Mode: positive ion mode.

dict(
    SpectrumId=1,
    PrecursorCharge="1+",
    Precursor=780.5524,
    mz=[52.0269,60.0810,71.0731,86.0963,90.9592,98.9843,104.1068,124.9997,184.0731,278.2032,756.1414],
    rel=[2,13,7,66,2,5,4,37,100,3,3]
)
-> Level 3: PC 36:5 | C44H78NO8P | [M+H]+. RT = 9.9 min.
Peak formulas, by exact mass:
- 60.0810 = C3H10N+
- 86.0963 = C5H12N+
- 98.9843 = H4O4P+
- 104.1068 = C5H14NO+
- 124.9997 = C2H6O4P+
- 184.0731 = C5H15NO4P+

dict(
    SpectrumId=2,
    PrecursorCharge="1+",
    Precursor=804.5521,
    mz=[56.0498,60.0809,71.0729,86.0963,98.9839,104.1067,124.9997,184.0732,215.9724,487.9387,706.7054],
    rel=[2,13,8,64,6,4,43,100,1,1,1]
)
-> phosphatidylcholine; PC 38:7; C46H78NO8P; [M+H]+. RT = 9.9 min.
Peak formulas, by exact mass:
- 60.0809 = C3H10N+
- 86.0963 = C5H12N+
- 98.9839 = H4O4P+
- 104.1067 = C5H14NO+
- 124.9997 = C2H6O4P+
- 184.0732 = C5H15NO4P+

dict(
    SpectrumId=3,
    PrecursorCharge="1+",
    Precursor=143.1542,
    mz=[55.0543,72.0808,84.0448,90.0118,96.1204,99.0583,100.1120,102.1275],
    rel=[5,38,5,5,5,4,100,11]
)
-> Ion formula C8H19N2+; adduct and structure open. (p = 1.00). RT = 9.9 min.
Peak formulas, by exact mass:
- 55.0543 = C4H7+
- 72.0808 = C4H10N+
- 100.1120 = C6H14N+
- 102.1275 = C6H16N+

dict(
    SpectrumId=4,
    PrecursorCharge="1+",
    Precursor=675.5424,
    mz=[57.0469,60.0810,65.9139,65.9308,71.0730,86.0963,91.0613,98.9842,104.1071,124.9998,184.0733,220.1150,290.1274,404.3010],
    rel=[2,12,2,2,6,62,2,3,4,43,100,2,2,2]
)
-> Level 3: SM 32:1;O2 | C37H75N2O6P | [M+H]+. RT = 9.8 min.
Peak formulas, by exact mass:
- 60.0810 = C3H10N+
- 86.0963 = C5H12N+
- 124.9998 = C2H6O4P+
- 184.0733 = C5H15NO4P+

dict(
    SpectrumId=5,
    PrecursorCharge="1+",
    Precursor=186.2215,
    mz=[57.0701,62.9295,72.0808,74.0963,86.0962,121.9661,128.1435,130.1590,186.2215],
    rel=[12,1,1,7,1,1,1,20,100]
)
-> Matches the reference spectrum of Tributylamine. Formula C12H27N, ion [M+H]+, structure CCCCN(CCCC)CCCC. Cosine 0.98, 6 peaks. RT = 9.8 min.
Peak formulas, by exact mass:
- 57.0701 = C4H9+ (piece *CCCC)
- 72.0808 = C4H10N+
- 74.0963 = C4H12N+
- 86.0962 = C5H12N+
- 128.1435 = C8H18N+ (piece *N(CCCC)CCCC)
- 130.1590 = C8H20N+ (piece *N(CCCC)CCCC)
- 186.2215 = precursor

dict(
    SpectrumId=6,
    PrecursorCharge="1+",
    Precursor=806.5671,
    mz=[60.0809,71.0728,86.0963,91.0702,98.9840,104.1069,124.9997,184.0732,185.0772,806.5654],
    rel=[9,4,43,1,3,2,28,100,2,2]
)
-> Level 3: PC 38:6 | C46H80NO8P | [M+H]+. RT = 10.0 min.
Peak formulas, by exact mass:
- 60.0809 = C3H10N+
- 86.0963 = C5H12N+
- 124.9997 = C2H6O4P+
- 184.0732 = C5H15NO4P+
- 806.5654 = precursor

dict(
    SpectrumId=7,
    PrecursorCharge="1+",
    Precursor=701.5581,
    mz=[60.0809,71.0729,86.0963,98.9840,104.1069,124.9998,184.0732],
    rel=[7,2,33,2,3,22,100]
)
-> [M+H]+ of SM 34:2;O2, C39H77N2O6P (rule-based lipid annotation). RT = 9.8 min.
Peak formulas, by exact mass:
- 60.0809 = C3H10N+
- 86.0963 = C5H12N+
- 124.9998 = C2H6O4P+
- 184.0732 = C5H15NO4P+

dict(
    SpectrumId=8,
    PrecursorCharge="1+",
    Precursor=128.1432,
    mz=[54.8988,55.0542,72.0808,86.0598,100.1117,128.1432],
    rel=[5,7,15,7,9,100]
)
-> Ion formula C8H18N+; adduct and structure open. (p = 1.00). RT = 10.0 min.
Peak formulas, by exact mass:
- 55.0542 = C4H7+
- 72.0808 = C4H10N+
- 100.1117 = C6H14N+
- 128.1432 = precursor

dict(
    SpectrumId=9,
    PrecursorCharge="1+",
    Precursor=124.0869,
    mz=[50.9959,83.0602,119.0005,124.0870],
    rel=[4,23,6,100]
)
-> Ion formula C6H10N3+; adduct and structure open. (p = 0.99). RT = 9.8 min.
Peak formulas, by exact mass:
- 83.0602 = C4H7N2+
- 124.0870 = precursor

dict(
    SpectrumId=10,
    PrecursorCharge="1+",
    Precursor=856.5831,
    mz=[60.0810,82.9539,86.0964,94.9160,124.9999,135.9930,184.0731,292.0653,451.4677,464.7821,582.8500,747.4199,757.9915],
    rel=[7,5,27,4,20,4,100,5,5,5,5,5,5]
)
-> Fragments are those of a phosphatidylcholine. Mass fits PC 42:9, C50H82NO8P, as [M+H]+. RT = 9.9 min.
Peak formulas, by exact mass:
- 60.0810 = C3H10N+
- 86.0964 = C5H12N+
- 124.9999 = C2H6O4P+
- 184.0731 = C5H15NO4P+

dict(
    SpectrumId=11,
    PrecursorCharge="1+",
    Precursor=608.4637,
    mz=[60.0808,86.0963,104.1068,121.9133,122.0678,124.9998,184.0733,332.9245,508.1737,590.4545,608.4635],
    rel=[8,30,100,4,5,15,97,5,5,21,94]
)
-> Level 3: LPC 24:0 | C32H66NO7P | [M+H]+. RT = 9.9 min.
Peak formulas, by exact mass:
- 60.0808 = C3H10N+
- 86.0963 = C5H12N+
- 104.1068 = C5H14NO+
- 124.9998 = C2H6O4P+
- 184.0733 = C5H15NO4P+
- 590.4545 = C32H65NO6P+
- 608.4635 = precursor

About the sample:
Sample origin: Mus musculus
MS platform: Q Exactive
Extract: 70% methanol
Material: blood serum
Data set: BAAT knockout mouse metabolome
